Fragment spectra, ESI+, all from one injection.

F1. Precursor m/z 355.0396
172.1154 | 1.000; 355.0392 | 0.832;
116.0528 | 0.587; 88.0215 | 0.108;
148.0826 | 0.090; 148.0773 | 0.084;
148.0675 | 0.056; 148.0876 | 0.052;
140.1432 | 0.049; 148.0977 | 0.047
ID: No confident match or formula. Retention time: 894 s.

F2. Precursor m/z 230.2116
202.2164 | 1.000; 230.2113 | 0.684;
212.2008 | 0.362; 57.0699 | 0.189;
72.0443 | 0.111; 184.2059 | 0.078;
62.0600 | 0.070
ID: C13H28NO2+; most likely C13H27NO2 as [M+H]+. No structure assigned. Retention time: 850 s.

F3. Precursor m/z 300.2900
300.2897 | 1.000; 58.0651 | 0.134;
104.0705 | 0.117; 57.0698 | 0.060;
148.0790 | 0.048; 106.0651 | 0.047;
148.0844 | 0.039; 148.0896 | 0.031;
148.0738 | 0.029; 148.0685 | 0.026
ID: Ion formula C18H38NO2+; adduct and structure open. Retention time: 853 s.

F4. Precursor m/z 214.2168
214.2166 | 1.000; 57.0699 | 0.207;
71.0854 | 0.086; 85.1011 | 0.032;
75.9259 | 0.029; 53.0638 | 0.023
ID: Ion formula C13H28NO+; adduct and structure open. Retention time: 903 s.

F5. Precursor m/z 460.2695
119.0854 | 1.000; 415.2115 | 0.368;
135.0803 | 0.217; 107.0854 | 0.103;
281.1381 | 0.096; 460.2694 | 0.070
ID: Level 4: C26H38NO6+. Retention time: 845 s.

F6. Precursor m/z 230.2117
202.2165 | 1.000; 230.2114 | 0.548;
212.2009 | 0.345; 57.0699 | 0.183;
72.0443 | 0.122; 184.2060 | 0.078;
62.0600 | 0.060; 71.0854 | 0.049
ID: C13H28NO2+; most likely C13H27NO2 as [M+H]+. No structure assigned. Retention time: 853 s.

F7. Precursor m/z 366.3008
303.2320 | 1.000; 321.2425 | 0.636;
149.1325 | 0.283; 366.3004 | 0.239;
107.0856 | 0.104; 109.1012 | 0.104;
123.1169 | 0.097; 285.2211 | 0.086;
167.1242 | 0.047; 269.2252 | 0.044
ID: Ion formula C22H40NO3+; adduct and structure open. Class: Prenol lipids. Retention time: 883 s.

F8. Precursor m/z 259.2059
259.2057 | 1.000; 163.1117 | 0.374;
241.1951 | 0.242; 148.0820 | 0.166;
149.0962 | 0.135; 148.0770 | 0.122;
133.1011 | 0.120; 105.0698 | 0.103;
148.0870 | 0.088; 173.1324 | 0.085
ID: Ion formula C18H27O+; adduct and structure open. Retention time: 908 s.

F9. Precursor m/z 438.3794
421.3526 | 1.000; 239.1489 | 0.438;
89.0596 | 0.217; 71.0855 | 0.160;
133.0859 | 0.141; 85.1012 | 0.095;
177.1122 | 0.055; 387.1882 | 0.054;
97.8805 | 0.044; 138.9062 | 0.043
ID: C23H52NO6+; most likely C23H48O6 as [M+NH4]+. No structure assigned. Class: Organooxygen compounds. Retention time: 921 s.
Ranked candidates for C23H48O6 [M+NH4]+: 2-[2-[2-[2-(2-tridecoxyethoxy)ethoxy]ethoxy]ethoxy]ethanol, CCCCCCCCCCCCCOCCOCCOCCOCCOCCO (13%); CC(C)CCCCCCCCCCOCCOCCOCCOCCOCCO (9%); CCCCCCCCCCC(C)COCCOCCOCCOCCOCCO (in silico) (3%); not listed (75%)

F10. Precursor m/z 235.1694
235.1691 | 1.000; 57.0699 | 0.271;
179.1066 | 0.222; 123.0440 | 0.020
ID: Ion formula C15H23O2+; adduct and structure open. Retention time: 888 s.

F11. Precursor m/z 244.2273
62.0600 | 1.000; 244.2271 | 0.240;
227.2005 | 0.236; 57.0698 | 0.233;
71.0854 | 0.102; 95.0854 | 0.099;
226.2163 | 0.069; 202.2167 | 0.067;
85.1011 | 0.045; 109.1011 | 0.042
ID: Neutral formula C14H29NO2 ([M+H]+); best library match N-lauroylethanolamine, SMILES CCCCCCCCCCCC(=O)NCCO. Branching and double-bond position are not determined by this spectrum. Compound class: Organic nitrogen compounds / Organonitrogen compounds. Retention time: 859 s.

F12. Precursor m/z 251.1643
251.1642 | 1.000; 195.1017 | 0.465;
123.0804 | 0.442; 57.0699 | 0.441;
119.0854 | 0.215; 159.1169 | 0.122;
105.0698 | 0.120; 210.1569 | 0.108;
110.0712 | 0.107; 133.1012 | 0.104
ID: C15H23O3+; most likely C15H22O3 as [M+H]+. No structure assigned. Retention time: 863 s.
Ranked candidates for C15H22O3 [M+H]+: 3,5-Di-Tert-Butyl-4-Hydroxybenzoic Acid, CC(C)(C)c1cc(C(=O)O)cc(C(C)(C)C)c1O (31%); 4,6-ditert-butyl-1,3-benzodioxol-5-ol, CC(C)(C)c1cc2c(c(C(C)(C)C)c1O)OCO2 (4%); not listed (65%)

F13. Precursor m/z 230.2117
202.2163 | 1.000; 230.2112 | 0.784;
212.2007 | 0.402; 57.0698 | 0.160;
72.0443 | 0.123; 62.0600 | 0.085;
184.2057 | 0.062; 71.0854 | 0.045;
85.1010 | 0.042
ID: C13H28NO2+; most likely C13H27NO2 as [M+H]+. No structure assigned. Retention time: 847 s.

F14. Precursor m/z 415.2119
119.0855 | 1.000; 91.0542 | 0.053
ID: Ion formula C24H31O6+; adduct and structure open. Retention time: 865 s.
Ranked candidates: Schizandrin, COc1cc2c(c(OC)c1OC)-c1c(cc(OC)c(OC)c1OC)CC(C)(O)C(C)C2 as [M+H-H2O]+ (19%); CCc1ccc(C2OC3COC(c4ccc(CC)cc4)OC3C(C(O)CO)O2)cc1 as [M+H]+ (4%); not listed (77%)

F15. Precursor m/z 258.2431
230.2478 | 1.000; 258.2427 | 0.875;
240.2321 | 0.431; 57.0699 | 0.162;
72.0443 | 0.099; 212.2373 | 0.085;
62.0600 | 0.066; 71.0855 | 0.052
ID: C15H32NO2+; most likely C15H31NO2 as [M+H]+. No structure assigned. Class: Carboxylic acids and derivatives. Retention time: 896 s.
Ranked candidates for C15H31NO2 [M+H]+: CCCCCCCCCCCCN(C=O)CCO (in silico) (20%); not listed (80%)

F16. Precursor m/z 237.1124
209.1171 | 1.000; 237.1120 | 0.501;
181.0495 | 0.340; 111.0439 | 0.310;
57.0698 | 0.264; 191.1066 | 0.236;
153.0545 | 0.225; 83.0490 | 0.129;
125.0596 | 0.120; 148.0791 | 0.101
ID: Ion formula C13H17O4+; adduct and structure open. Retention time: 871 s.

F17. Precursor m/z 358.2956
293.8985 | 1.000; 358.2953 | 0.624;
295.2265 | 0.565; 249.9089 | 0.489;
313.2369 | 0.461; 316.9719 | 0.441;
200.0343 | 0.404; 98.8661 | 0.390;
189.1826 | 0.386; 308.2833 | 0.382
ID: No confident match or formula. Retention time: 844 s.

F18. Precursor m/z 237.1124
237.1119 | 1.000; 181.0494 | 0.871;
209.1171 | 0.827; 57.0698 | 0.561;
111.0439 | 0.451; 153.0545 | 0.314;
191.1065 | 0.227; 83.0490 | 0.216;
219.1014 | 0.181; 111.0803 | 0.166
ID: Ion formula C13H17O4+; adduct and structure open. Retention time: 868 s.

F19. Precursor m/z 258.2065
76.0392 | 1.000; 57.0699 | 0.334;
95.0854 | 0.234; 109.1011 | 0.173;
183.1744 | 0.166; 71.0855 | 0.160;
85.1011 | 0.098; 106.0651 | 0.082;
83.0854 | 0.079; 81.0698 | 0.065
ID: [M+H]+ of N-Lauroylglycine (C14H27NO3); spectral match. C(C)CCCCCCCCCC(=O)NCC(=O)O Branching and double-bond position are not determined by this spectrum. Belongs to Organic acids and derivatives / Carboxylic acids and derivatives. Retention time: 871 s.

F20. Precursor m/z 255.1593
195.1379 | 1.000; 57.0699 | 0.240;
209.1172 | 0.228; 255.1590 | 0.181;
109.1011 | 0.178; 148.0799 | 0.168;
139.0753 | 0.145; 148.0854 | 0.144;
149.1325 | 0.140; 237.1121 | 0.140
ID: C14H23O4+; most likely C14H22O4 as [M+H]+. No structure assigned. Retention time: 840 s.

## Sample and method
Source: Escherichia coli
MS platform: Orbitrap Fusion Lumos
Preparation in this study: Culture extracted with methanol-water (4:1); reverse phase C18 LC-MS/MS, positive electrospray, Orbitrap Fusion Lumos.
Sample: genotype: expressing Bifidobacterium bile salt hydrolase; treatment: untreated; method: C18 reverse phase, positive ESI, Orbitrap Fusion Lumos; material: bacterial culture; extract: methanol-water (4:1); strain: BL21(DE3); bile acid set: conjugated (TG)
Data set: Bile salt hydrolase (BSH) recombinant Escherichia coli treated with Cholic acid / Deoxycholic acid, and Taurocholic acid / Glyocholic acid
Tags: Escherichia coli BL21 (DE3), Cholic Acid, Deoxycholic Acid, Taurochloric acid, Glyococholic acid, Bile salt hydrolase
Repository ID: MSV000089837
